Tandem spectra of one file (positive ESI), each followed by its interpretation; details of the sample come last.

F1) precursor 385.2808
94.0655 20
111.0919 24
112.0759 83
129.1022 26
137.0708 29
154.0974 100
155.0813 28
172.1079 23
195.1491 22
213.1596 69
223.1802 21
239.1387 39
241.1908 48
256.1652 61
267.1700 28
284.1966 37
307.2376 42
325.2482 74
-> Precursor ion composition C19H37N4O4+; no structure assigned. tR 293 s.
Annotated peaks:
- 325.2482 C18H33N2O3+ loss of CH4N2O
- 307.2376 C18H31N2O2+ loss of CH6N2O2
- 284.1966 C14H26N3O3+
- 267.1700 C14H23N2O3+
- 256.1652 C12H22N3O3+
- 241.1908 C13H25N2O2+
- 239.1387 C12H19N2O3+
- 223.1802 C13H23N2O+
- 213.1596 C11H21N2O2+
- 195.1491 C11H19N2O+
- 172.1079 C7H14N3O2+
- 155.0813 C7H11N2O2+
- 154.0974 C7H12N3O+
- 137.0708 C7H9N2O+
- 129.1022 C6H13N2O+
- 112.0759 C6H10NO+
- 111.0919 C6H11N2+
- 94.0655 C6H8N+

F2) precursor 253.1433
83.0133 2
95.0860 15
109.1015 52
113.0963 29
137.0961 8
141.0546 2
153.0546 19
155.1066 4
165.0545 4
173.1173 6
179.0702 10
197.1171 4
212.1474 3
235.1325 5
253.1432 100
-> Ion formula C14H21O4+; adduct and structure open. tR 291 s.
Annotated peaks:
- 253.1432 precursor
- 235.1325 C14H19O3+ loss of H2O
- 197.1171 C11H17O3+ loss of C3H4O
- 179.0702 C10H11O3+ loss of C4H10O
- 173.1173 C9H17O3+ loss of C5H4O
- 165.0545 C9H9O3+ loss of C5H12O
- 155.1066 C9H15O2+ loss of C5H6O2
- 153.0546 C8H9O3+
- 141.0546 C7H9O3+
- 137.0961 C9H13O+
- 113.0963 C7H13O+
- 109.1015 C8H13+
- 95.0860 C7H11+
- 83.0133 C4H3O2+

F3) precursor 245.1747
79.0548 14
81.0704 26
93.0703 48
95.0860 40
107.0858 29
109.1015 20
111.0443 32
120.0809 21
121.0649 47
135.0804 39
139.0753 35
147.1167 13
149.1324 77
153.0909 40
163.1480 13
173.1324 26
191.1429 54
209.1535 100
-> Best formula C13H24O4 as [M+H]+; not identified further. tR 290 s.
Annotated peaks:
- 209.1535 C13H21O2+ loss of 2 H2O
- 191.1429 C13H19O+ loss of 3 H2O
- 173.1324 C13H17+ loss of H8O4
- 163.1480 C12H19+ loss of CH6O4
- 149.1324 C11H17+ loss of C2H8O4
- 147.1167 C11H15+ loss of C2H10O4
- 121.0649 C8H9O+
- 111.0443 C6H7O2+
- 109.1015 C8H13+
- 107.0858 C8H11+
- 95.0860 C7H11+
- 93.0703 C7H9+
- 81.0704 C6H9+
- 79.0548 C6H7+

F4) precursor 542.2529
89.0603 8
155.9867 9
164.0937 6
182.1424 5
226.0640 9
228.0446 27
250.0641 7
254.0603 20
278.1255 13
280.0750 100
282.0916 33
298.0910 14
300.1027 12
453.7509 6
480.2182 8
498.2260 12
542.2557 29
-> Unassigned. tR 290 s.

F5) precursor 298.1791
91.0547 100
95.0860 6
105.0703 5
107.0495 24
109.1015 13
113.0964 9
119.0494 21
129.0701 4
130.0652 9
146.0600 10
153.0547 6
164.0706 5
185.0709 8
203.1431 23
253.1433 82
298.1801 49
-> Ion formula C19H24NO2+; adduct and structure open. tR 296 s.
Annotated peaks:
- 298.1801 precursor
- 203.1431 C14H19O+ loss of C5H5NO
- 164.0706 C9H10NO2+
- 146.0600 C9H8NO+
- 130.0652 C9H8N+
- 129.0701 C10H9+
- 119.0494 C8H7O+
- 113.0964 C7H13O+
- 109.1015 C8H13+
- 107.0495 C7H7O+
- 105.0703 C8H9+
- 95.0860 C7H11+
- 91.0547 C7H7+

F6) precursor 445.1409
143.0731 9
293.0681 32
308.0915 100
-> Not annotated. tR 291 s.

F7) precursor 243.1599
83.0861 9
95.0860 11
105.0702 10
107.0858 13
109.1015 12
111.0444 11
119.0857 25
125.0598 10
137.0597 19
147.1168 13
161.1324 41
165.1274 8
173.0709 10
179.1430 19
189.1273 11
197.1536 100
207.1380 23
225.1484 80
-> Ion C13H23O4+, likely [M+H]+ of C13H22O4; structure open. tR 296 s.
Annotated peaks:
- 225.1484 C13H21O3+ loss of H2O
- 207.1380 C13H19O2+ loss of 2 H2O
- 197.1536 C12H21O2+ loss of CH2O2
- 189.1273 C13H17O+ loss of 3 H2O
- 179.1430 C12H19O+ loss of CH2O2 + H2O
- 165.1274 C11H17O+ loss of C2H6O3
- 161.1324 C12H17+ loss of CH6O4
- 147.1168 C11H15+ loss of C2H8O4
- 125.0598 C7H9O2+
- 119.0857 C9H11+
- 111.0444 C6H7O2+
- 109.1015 C8H13+
- 107.0858 C8H11+
- 105.0702 C8H9+
- 95.0860 C7H11+
- 83.0861 C6H11+

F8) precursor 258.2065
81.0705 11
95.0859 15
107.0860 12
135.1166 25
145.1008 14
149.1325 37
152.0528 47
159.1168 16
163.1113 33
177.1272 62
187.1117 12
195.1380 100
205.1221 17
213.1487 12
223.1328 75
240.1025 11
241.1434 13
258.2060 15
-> Ion formula C14H28NO3+; adduct and structure open. tR 293 s.
Annotated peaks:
- 258.2060 precursor
- 213.1487 C12H21O3+ loss of C2H7N
- 195.1380 C12H19O2+ loss of C2H9NO
- 177.1272 C12H17O+ loss of C2H11NO2
- 163.1113 C11H15O+ loss of C3H13NO2
- 159.1168 C12H15+ loss of C2H13NO3
- 149.1325 C11H17+
- 145.1008 C11H13+
- 135.1166 C10H15+
- 107.0860 C8H11+
- 95.0859 C7H11+
- 81.0705 C6H9+

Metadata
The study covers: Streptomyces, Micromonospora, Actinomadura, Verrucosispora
Instrument: Q Exactive
Study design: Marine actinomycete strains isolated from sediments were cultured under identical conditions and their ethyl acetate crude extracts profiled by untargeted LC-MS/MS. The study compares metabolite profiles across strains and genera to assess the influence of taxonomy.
Extract: ethyl acetate
Time: 7 days
Medium: medium A1
Material: bacterial culture crude extract
Method: Q Exactive, C18, positive mode
Strain: PTE-036
Project: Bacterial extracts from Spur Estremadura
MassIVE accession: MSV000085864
